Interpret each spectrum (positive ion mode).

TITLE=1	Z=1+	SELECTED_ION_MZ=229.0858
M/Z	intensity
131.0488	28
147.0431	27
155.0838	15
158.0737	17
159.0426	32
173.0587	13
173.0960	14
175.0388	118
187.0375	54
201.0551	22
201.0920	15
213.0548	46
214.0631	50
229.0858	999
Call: The ion is C14H13O3+. Retention time: 0.3 min.
Annotated peaks: 131.0488 = C9H7O+ (C5H6O2 lost) | 147.0431 = C9H7O2+ (C5H6O lost) | 155.0838 = C12H11+ (C2H2O3 lost) | 159.0426 = C10H7O2+ (C4H6O lost) | 173.0587 = C11H9O2+ (C3H4O lost) | 173.0960 = C12H13O+ (C2O2 lost) | 175.0388 = C10H7O3+ (C4H6 lost) | 187.0375 = C11H7O3+ (C3H6 lost) | 201.0551 = C12H9O3+ (C2H4 lost) | 201.0920 = C13H13O2+ (CO lost) | 213.0548 = C13H9O3+ (CH4 lost) | 229.0858 = C14H13O3+ precursor

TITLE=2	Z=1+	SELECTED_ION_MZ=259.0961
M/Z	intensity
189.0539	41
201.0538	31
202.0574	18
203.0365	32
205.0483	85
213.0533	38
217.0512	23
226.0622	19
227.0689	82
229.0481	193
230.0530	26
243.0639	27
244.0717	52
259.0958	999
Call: The ion is C15H15O4+. Retention time: 0.4 min.
Annotated peaks: 189.0539 = C11H9O3+ (C4H6O lost) | 201.0538 = C12H9O3+ (C3H6O lost) | 205.0483 = C11H9O4+ (C4H6 lost) | 213.0533 = C13H9O3+ (C2H6O lost) | 227.0689 = C14H11O3+ (CH4O lost) | 229.0481 = C13H9O4+ (C2H6 lost) | 243.0639 = C14H11O4+ (CH4 lost) | 259.0958 = C15H15O4+ precursor

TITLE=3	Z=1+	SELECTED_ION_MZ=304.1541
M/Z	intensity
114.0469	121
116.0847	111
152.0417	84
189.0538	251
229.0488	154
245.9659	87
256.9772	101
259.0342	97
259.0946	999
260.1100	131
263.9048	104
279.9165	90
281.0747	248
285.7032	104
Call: The ion is C17H22NO4+. Retention time: 0.5 min.
Annotated peaks: 189.0538 = C11H9O3+ | 259.0946 = C15H15O4+ (C2H7N lost)

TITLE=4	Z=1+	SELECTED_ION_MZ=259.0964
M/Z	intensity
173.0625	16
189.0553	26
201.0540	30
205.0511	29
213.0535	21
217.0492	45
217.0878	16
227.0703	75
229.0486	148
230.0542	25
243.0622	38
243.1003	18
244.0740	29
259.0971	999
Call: The ion is C15H15O4+. Retention time: 0.5 min.
Annotated peaks: 189.0553 = C11H9O3+ (C4H6O lost) | 201.0540 = C12H9O3+ (C3H6O lost) | 205.0511 = C11H9O4+ (C4H6 lost) | 213.0535 = C13H9O3+ (C2H6O lost) | 217.0492 = C12H9O4+ (C3H6 lost) | 227.0703 = C14H11O3+ (CH4O lost) | 229.0486 = C13H9O4+ (C2H6 lost) | 259.0971 = C15H15O4+ precursor

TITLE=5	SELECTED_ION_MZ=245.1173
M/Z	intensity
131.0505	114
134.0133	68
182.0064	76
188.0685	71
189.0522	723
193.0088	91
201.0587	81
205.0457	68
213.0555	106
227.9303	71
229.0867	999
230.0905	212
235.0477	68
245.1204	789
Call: Unassigned. Retention time: 0.5 min.

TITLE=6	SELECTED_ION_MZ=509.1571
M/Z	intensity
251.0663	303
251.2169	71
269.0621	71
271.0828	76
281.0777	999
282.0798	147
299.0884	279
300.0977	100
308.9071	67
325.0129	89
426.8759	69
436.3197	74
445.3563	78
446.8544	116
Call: No annotation. Retention time: 1.1 min.

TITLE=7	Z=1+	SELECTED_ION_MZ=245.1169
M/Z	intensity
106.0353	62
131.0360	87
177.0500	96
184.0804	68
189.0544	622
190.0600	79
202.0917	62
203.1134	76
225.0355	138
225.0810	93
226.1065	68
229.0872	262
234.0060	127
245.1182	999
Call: The ion is C15H17O3+. Retention time: 1.2 min.
Annotated peaks: 189.0544 = C11H9O3+ (C4H8 lost) | 229.0872 = C14H13O3+ (CH4 lost) | 245.1182 = C15H17O3+ precursor

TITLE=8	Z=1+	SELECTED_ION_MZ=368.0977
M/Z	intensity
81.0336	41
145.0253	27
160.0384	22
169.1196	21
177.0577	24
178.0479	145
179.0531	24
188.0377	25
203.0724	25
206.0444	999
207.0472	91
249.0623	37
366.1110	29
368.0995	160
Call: Ion C16H18NO9+, likely [M+H]+ of C16H17NO9; structure open. Retention time: 1.4 min.
Annotated peaks: 81.0336 = C5H5O+ | 206.0444 = C10H8NO4+ | 368.0995 = C16H18NO9+ precursor
Chance of each structure for C16H17NO9 [M+H]+: Xanthurenate-8-O-glucoside, O=C(O)c1cc(O)c2cccc(OC3OC(CO)C(O)C(O)C3O)c2n1, p=14% | not listed, p=86%

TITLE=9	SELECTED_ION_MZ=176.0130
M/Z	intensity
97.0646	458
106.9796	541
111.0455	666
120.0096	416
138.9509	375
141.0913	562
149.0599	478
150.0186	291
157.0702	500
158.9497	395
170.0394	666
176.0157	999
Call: Not annotated. Retention time: 1.4 min.

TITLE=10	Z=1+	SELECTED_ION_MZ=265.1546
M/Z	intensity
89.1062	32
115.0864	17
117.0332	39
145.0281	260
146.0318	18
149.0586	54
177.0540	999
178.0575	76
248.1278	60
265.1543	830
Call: Level 2: Feruloylputrescine | C14H20N2O3 | [M+H]+ | COc1cc(C=CC(=O)NCCCCN)ccc1O. Retention time: 1.6 min.
Annotated peaks: 89.1062 = C4H13N2+ from *NCCCCN | 115.0864 = C5H11N2O+ from *C(=O)NCCCCN | 117.0332 = C8H5O+ | 145.0281 = C9H5O2+ | 149.0586 = C9H9O2+ from *C=Cc1ccc(O)c(OC)c1 | 177.0540 = C10H9O3+ feruloyl acylium | 248.1278 = C14H18NO3+ (NH3 lost) | 265.1543 = C14H21N2O3+ precursor

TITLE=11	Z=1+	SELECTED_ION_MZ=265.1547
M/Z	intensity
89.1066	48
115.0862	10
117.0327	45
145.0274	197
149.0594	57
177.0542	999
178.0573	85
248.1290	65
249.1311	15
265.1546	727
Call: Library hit: Feruloylputrescine; C14H20N2O3; [M+H]+; COc1cc(C=CC(=O)NCCCCN)ccc1O. Retention time: 1.6 min.
Annotated peaks: 89.1066 = C4H13N2+ from *NCCCCN | 115.0862 = C5H11N2O+ from *C(=O)NCCCCN | 117.0327 = C8H5O+ | 145.0274 = C9H5O2+ | 149.0594 = C9H9O2+ from *C=Cc1ccc(O)c(OC)c1 | 177.0542 = C10H9O3+ feruloyl acylium | 248.1290 = C14H18NO3+ (NH3 lost) | 265.1546 = C14H21N2O3+ precursor

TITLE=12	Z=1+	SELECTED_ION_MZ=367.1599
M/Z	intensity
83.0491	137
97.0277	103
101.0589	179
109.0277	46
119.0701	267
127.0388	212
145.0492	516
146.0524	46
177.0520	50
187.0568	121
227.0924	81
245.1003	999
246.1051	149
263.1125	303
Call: Ion C15H27O10+, likely [M+H]+ of C15H26O10; structure open. Retention time: 1.8 min.
Annotated peaks: 83.0491 = C5H7O+ | 97.0277 = C5H5O2+ | 101.0589 = C5H9O2+ | 109.0277 = C6H5O2+ | 119.0701 = C5H11O3+ | 127.0388 = C6H7O3+ | 145.0492 = C6H9O4+ | 245.1003 = C11H17O6+ | 263.1125 = C11H19O7+

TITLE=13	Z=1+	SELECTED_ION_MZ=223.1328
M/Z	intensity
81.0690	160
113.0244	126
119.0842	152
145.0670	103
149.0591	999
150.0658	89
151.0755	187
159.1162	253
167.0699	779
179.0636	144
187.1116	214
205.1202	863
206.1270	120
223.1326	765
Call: The ion is C13H19O3+. Retention time: 1.9 min.
Annotated peaks: 81.0690 = C6H9+ | 113.0244 = C5H5O3+ | 119.0842 = C9H11+ | 149.0591 = C9H9O2+ (C4H10O lost) | 151.0755 = C9H11O2+ (C4H8O lost) | 159.1162 = C12H15+ (CH2O2 + H2O lost) | 167.0699 = C9H11O3+ (C4H8 lost) | 187.1116 = C13H15O+ (2 H2O lost) | 205.1202 = C13H17O2+ (H2O lost) | 223.1326 = C13H19O3+ precursor

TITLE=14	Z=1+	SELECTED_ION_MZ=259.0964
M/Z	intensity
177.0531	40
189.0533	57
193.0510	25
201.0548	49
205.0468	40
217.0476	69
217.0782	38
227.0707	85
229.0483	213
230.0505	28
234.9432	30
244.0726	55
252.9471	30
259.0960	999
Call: Ion C15H15O4+, likely [M+H]+ of C15H14O4; structure open. Retention time: 2.2 min.
Annotated peaks: 177.0531 = C10H9O3+ (C5H6O lost) | 189.0533 = C11H9O3+ (C4H6O lost) | 193.0510 = C10H9O4+ (C5H6 lost) | 201.0548 = C12H9O3+ (C3H6O lost) | 217.0476 = C12H9O4+ (C3H6 lost) | 227.0707 = C14H11O3+ (CH4O lost) | 229.0483 = C13H9O4+ (C2H6 lost) | 259.0960 = C15H15O4+ precursor
Chance of each structure for C15H14O4 [M+H]+: Xanthoxyletin, COc1c2c(cc3oc(=O)ccc13)OC(C)(C)C=C2, p=24% | 5-Methoxyseselin, COc1cc2c(c3oc(=O)ccc13)C=CC(C)(C)O2, p=7% | not listed, p=69%

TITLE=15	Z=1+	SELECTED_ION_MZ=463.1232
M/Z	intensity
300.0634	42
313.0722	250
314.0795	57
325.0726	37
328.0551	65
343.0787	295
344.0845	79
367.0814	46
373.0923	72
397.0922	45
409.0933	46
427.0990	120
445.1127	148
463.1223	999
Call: The ion is C22H23O11+. Retention time: 2.5 min.
Annotated peaks: 313.0722 = C17H13O6+ | 325.0726 = C18H13O6+ | 343.0787 = C18H15O7+ | 367.0814 = C20H15O7+ (C2H8O4 lost) | 373.0923 = C19H17O8+ (C3H6O3 lost) | 397.0922 = C21H17O8+ (CH6O3 lost) | 409.0933 = C22H17O8+ (3 H2O lost) | 427.0990 = C22H19O9+ (2 H2O lost) | 445.1127 = C22H21O10+ (H2O lost) | 463.1223 = C22H23O11+ precursor

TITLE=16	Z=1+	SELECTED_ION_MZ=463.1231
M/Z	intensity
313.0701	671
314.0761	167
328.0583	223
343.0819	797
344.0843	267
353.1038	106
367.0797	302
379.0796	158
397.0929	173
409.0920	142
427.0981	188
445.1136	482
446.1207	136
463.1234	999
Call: The ion is C22H23O11+. Likely class: Flavonoids. Retention time: 2.5 min.
Annotated peaks: 313.0701 = C17H13O6+ | 343.0819 = C18H15O7+ | 353.1038 = C20H17O6+ | 367.0797 = C20H15O7+ (C2H8O4 lost) | 379.0796 = C21H15O7+ (CH8O4 lost) | 397.0929 = C21H17O8+ (CH6O3 lost) | 409.0920 = C22H17O8+ (3 H2O lost) | 427.0981 = C22H19O9+ (2 H2O lost) | 445.1136 = C22H21O10+ (H2O lost) | 463.1234 = C22H23O11+ precursor

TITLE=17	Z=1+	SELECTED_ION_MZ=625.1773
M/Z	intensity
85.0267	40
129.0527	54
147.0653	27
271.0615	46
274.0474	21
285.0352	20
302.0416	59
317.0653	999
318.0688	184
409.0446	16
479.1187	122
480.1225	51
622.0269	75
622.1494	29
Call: Putatively isorhamnetin-3-O-rutinoside (C28H32O16, [M+H]+): COc1cc(-c2oc3cc(O)cc(O)c3c(=O)c2OC2OC(COC3OC(C)C(O)C(O)C3O)C(O)C(O)C2O)ccc1O The isomer Isorhamnetin 3-O-neohesperidoside (COc1cc(-c2oc3cc(O)cc(O)c3c(=O)c2OC2OC(CO)C(O)C(O)C2OC2OC(C)C(O)C(O)C2O)ccc1O) fits about as well. Retention time: 2.7 min.
Annotated peaks: 147.0653 = C6H11O4+ | 317.0653 = C16H13O7+ | 479.1187 = C22H23O12+

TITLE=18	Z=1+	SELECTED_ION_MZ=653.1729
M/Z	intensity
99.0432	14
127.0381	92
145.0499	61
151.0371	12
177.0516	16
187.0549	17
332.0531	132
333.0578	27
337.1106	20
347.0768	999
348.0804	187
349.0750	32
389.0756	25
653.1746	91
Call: The ion is C29H33O17+. Retention time: 3.0 min.
Annotated peaks: 127.0381 = C6H7O3+ | 145.0499 = C6H9O4+ | 347.0768 = C17H15O8+ | 653.1746 = C29H33O17+ precursor

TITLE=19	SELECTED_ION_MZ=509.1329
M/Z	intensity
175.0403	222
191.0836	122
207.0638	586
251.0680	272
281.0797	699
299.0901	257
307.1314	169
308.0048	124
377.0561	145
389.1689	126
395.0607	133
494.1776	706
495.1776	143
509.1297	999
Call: No annotation. Retention time: 3.0 min.

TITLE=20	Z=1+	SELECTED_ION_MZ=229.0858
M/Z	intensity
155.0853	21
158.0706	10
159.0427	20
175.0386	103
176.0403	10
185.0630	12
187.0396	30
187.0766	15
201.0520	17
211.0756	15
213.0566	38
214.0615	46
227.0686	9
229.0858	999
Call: Ion C14H13O3+, likely [M+H]+ of C14H12O3; structure open. Retention time: 3.6 min.
Annotated peaks: 155.0853 = C12H11+ (C2H2O3 lost) | 159.0427 = C10H7O2+ (C4H6O lost) | 175.0386 = C10H7O3+ (C4H6 lost) | 187.0396 = C11H7O3+ (C3H6 lost) | 187.0766 = C12H11O2+ (C2H2O lost) | 211.0756 = C14H11O2+ (H2O lost) | 229.0858 = C14H13O3+ precursor
Chance of each structure for C14H12O3 [M+H]+: Seselin, CC1(C)C=Cc2c(ccc3ccc(=O)oc23)O1, p=19% | Xanthyletin, CC1(C)C=Cc2cc3ccc(=O)oc3cc2O1, p=11% | not listed, p=70%

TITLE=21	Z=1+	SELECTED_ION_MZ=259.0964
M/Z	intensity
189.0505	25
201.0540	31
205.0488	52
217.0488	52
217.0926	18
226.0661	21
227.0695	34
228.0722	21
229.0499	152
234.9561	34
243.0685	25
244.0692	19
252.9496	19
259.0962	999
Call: The ion is C15H15O4+. Retention time: 3.8 min.
Annotated peaks: 201.0540 = C12H9O3+ (C3H6O lost) | 205.0488 = C11H9O4+ (C4H6 lost) | 217.0488 = C12H9O4+ (C3H6 lost) | 227.0695 = C14H11O3+ (CH4O lost) | 229.0499 = C13H9O4+ (C2H6 lost) | 259.0962 = C15H15O4+ precursor
Chance of each structure for C15H14O4 [M+H]+: Alloxanthoxyletin, COc1cc2oc(=O)ccc2c2c1C=CC(C)(C)O2, p=5% | 4-methoxy-8,8-dimethylpyrano[2,3-f]chromen-2-one, COc1cc(=O)oc2c3c(ccc12)OC(C)(C)C=C3, p=3% | 5-Methoxyseselin, COc1cc2c(c3oc(=O)ccc13)C=CC(C)(C)O2, p=3% | not listed, p=89%

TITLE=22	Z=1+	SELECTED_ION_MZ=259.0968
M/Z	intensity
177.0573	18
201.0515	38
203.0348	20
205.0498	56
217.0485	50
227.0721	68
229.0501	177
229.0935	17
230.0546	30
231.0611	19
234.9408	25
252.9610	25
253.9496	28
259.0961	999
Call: The ion is C15H15O4+. Retention time: 3.9 min.
Annotated peaks: 203.0348 = C11H7O4+ (C4H8 lost) | 205.0498 = C11H9O4+ (C4H6 lost) | 217.0485 = C12H9O4+ (C3H6 lost) | 229.0501 = C13H9O4+ (C2H6 lost) | 259.0961 = C15H15O4+ precursor
Chance of each structure for C15H14O4 [M+H]+: 5-Methoxyseselin, COc1cc2c(c3oc(=O)ccc13)C=CC(C)(C)O2, p=7% | Alloxanthoxyletin, COc1cc2oc(=O)ccc2c2c1C=CC(C)(C)O2, p=5% | Xanthoxyletin, COc1c2c(cc3oc(=O)ccc13)OC(C)(C)C=C2, p=3% | not listed, p=85%

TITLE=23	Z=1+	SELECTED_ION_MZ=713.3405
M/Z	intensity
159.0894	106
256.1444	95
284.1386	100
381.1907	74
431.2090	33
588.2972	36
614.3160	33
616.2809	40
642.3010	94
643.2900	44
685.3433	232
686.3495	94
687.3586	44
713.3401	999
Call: Ion C37H45N8O7+, likely [M+H]+ of C37H44N8O7; structure open. Likely class: Carboxylic acids and derivatives. Retention time: 3.9 min.
Annotated peaks: 256.1444 = C15H18N3O+ | 284.1386 = C16H18N3O2+ | 616.2809 = C33H38N5O7+ (C4H7N3 lost) | 642.3010 = C34H40N7O6+ (C3H5NO lost) | 643.2900 = C34H39N6O7+ (C3H6N2 lost) | 685.3433 = C36H45N8O6+ (CO lost) | 713.3401 = C37H45N8O7+ precursor
Chance of each structure for C37H44N8O7 [M+H]+: CC1NC(=O)CNC(=O)CNC(=O)C(Cc2ccccc2)NC(=O)C(Cc2c[nH]c3ccccc23)NC(=O)C2CCCN2C(=O)C2CCCN2C1=O (in silico), p=21% | not listed, p=79%

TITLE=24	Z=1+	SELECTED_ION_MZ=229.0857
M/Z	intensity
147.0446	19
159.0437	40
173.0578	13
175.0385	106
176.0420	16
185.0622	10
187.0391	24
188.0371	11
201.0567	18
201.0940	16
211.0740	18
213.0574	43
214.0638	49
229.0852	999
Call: Ion C14H13O3+, likely [M+H]+ of C14H12O3; structure open. Retention time: 4.2 min.
Annotated peaks: 147.0446 = C9H7O2+ (C5H6O lost) | 159.0437 = C10H7O2+ (C4H6O lost) | 175.0385 = C10H7O3+ (C4H6 lost) | 187.0391 = C11H7O3+ (C3H6 lost) | 211.0740 = C14H11O2+ (H2O lost) | 229.0852 = C14H13O3+ precursor
Chance of each structure for C14H12O3 [M+H]+: Seselin, CC1(C)C=Cc2c(ccc3ccc(=O)oc23)O1, p=19% | Xanthyletin, CC1(C)C=Cc2cc3ccc(=O)oc3cc2O1, p=11% | not listed, p=70%

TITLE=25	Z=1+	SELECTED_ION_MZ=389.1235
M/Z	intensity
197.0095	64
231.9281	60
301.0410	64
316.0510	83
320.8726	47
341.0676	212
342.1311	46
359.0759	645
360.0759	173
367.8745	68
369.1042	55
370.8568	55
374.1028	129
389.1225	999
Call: Ion C20H21O8+, likely [M+H]+ of C20H20O8; structure open. Retention time: 4.4 min.
Annotated peaks: 197.0095 = C8H5O6+ | 341.0676 = C18H13O7+ (C2H8O lost) | 359.0759 = C18H15O8+ (C2H6 lost) | 389.1225 = C20H21O8+ precursor

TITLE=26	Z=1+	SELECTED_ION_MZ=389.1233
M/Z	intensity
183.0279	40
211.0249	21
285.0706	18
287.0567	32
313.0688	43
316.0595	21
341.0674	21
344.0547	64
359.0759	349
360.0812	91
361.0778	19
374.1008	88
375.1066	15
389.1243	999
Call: Ion C20H21O8+, likely [M+H]+ of C20H20O8; structure open. Likely class: Flavonoids. Retention time: 4.6 min.
Annotated peaks: 183.0279 = C8H7O5+ | 211.0249 = C9H7O6+ | 287.0567 = C15H11O6+ | 313.0688 = C17H13O6+ (C3H8O2 lost) | 341.0674 = C18H13O7+ (C2H8O lost) | 359.0759 = C18H15O8+ (C2H6 lost) | 389.1243 = C20H21O8+ precursor

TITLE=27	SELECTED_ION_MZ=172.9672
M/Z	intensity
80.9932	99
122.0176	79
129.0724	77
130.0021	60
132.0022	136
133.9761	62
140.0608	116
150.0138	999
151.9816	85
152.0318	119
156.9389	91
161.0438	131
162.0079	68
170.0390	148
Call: Unknown. Retention time: 4.7 min.

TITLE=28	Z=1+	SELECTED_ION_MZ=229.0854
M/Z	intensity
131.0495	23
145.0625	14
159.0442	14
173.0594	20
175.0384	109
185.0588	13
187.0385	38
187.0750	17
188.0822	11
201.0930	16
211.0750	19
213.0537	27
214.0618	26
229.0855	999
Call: Ion C14H13O3+, likely [M+H]+ of C14H12O3; structure open. Retention time: 4.8 min.
Annotated peaks: 131.0495 = C9H7O+ (C5H6O2 lost) | 159.0442 = C10H7O2+ (C4H6O lost) | 173.0594 = C11H9O2+ (C3H4O lost) | 175.0384 = C10H7O3+ (C4H6 lost) | 185.0588 = C12H9O2+ (C2H4O lost) | 187.0385 = C11H7O3+ (C3H6 lost) | 187.0750 = C12H11O2+ (C2H2O lost) | 211.0750 = C14H11O2+ (H2O lost) | 213.0537 = C13H9O3+ (CH4 lost) | 229.0855 = C14H13O3+ precursor
Chance of each structure for C14H12O3 [M+H]+: Seselin, CC1(C)C=Cc2c(ccc3ccc(=O)oc23)O1, p=19% | Xanthyletin, CC1(C)C=Cc2cc3ccc(=O)oc3cc2O1, p=11% | not listed, p=70%

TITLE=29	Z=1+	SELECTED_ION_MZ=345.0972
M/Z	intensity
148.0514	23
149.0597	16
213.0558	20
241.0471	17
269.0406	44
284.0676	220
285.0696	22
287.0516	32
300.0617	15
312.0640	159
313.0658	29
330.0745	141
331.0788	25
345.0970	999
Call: Ion C18H17O7+, likely [M+H]+ of C18H16O7; structure open. Retention time: 4.9 min.
Annotated peaks: 149.0597 = C9H9O2+ | 213.0558 = C13H9O3+ | 241.0471 = C14H9O4+ | 345.0970 = C18H17O7+ precursor
Chance of each structure for C18H16O7 [M+H]+: Cirsilineol, COc1cc(-c2cc(=O)c3c(O)c(OC)c(OC)cc3o2)ccc1O, p=50% | Eupatorin, COc1ccc(-c2cc(=O)c3c(O)c(OC)c(OC)cc3o2)cc1O, p=31% | not listed, p=19%

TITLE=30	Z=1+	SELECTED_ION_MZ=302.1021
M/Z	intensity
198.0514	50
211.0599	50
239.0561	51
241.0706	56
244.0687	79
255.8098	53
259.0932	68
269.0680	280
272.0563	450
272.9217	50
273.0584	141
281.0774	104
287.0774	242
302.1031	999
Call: The ion is C16H16NO5+. Retention time: 5.0 min.
Annotated peaks: 211.0599 = C10H11O5+ (C6H5N lost) | 272.0563 = C14H10NO5+ (C2H6 lost) | 302.1031 = C16H16NO5+ precursor
Chance of each structure for C16H15NO5 [M+H]+: Citrusinine I, COc1cc(O)c2c(=O)c3cccc(O)c3n(C)c2c1OC, p=10% | 1,5-dihydroxy-2,3-dimethoxy-10-methyl-9-acridone, COc1cc2c(c(O)c1OC)c(=O)c1cccc(O)c1n2C, p=4% | Citpressine I, COc1cc(O)c2c(=O)c3ccc(O)c(OC)c3n(C)c2c1, p=4% | not listed, p=82%

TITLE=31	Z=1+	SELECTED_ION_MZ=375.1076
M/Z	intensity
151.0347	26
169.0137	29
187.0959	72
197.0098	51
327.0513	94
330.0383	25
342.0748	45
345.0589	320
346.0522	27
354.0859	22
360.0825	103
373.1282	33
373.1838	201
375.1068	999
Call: Ion C19H19O8+, likely [M+H]+ of C19H18O8; structure open. Retention time: 5.3 min.
Annotated peaks: 169.0137 = C7H5O5+ | 327.0513 = C17H11O7+ (C2H8O lost) | 345.0589 = C17H13O8+ (C2H6 lost) | 375.1068 = C19H19O8+ precursor

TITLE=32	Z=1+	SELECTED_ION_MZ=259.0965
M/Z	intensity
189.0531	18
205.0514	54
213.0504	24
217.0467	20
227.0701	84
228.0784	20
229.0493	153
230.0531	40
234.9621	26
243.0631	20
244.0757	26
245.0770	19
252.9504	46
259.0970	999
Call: The ion is C15H15O4+. Retention time: 5.6 min.
Annotated peaks: 189.0531 = C11H9O3+ (C4H6O lost) | 227.0701 = C14H11O3+ (CH4O lost) | 229.0493 = C13H9O4+ (C2H6 lost) | 243.0631 = C14H11O4+ (CH4 lost) | 259.0970 = C15H15O4+ precursor
Chance of each structure for C15H14O4 [M+H]+: Xanthoxyletin, COc1c2c(cc3oc(=O)ccc13)OC(C)(C)C=C2, p=7% | 4-methoxy-8,8-dimethylpyrano[2,3-f]chromen-2-one, COc1cc(=O)oc2c3c(ccc12)OC(C)(C)C=C3, p=5% | Luvangetin, COc1c2c(cc3ccc(=O)oc13)C=CC(C)(C)O2, p=4% | 6-methoxy-8,8-dimethyl-2H,8H-pyrano[3,2-g]chromen-2-one, COC1=CC(C)(C)Oc2cc3oc(=O)ccc3cc21, p=4% | 5-Methoxyseselin, COc1cc2c(c3oc(=O)ccc13)C=CC(C)(C)O2, p=4% | not listed, p=76%

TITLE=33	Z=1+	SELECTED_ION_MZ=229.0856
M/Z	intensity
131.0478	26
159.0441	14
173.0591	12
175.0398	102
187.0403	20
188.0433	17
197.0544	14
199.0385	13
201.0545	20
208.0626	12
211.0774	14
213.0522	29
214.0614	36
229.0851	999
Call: Ion C14H13O3+, likely [M+H]+ of C14H12O3; structure open. Retention time: 5.9 min.
Annotated peaks: 131.0478 = C9H7O+ (C5H6O2 lost) | 159.0441 = C10H7O2+ (C4H6O lost) | 173.0591 = C11H9O2+ (C3H4O lost) | 175.0398 = C10H7O3+ (C4H6 lost) | 187.0403 = C11H7O3+ (C3H6 lost) | 199.0385 = C12H7O3+ (C2H6 lost) | 201.0545 = C12H9O3+ (C2H4 lost) | 229.0851 = C14H13O3+ precursor
Chance of each structure for C14H12O3 [M+H]+: Seselin, CC1(C)C=Cc2c(ccc3ccc(=O)oc23)O1, p=18% | Xanthyletin, CC1(C)C=Cc2cc3ccc(=O)oc3cc2O1, p=11% | not listed, p=71%

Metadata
Source: Citrus sinensis
MS platform: maXis 4G
Preparation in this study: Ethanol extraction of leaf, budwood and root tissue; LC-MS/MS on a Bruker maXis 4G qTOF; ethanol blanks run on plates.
Sample: extract: ethanol
Project: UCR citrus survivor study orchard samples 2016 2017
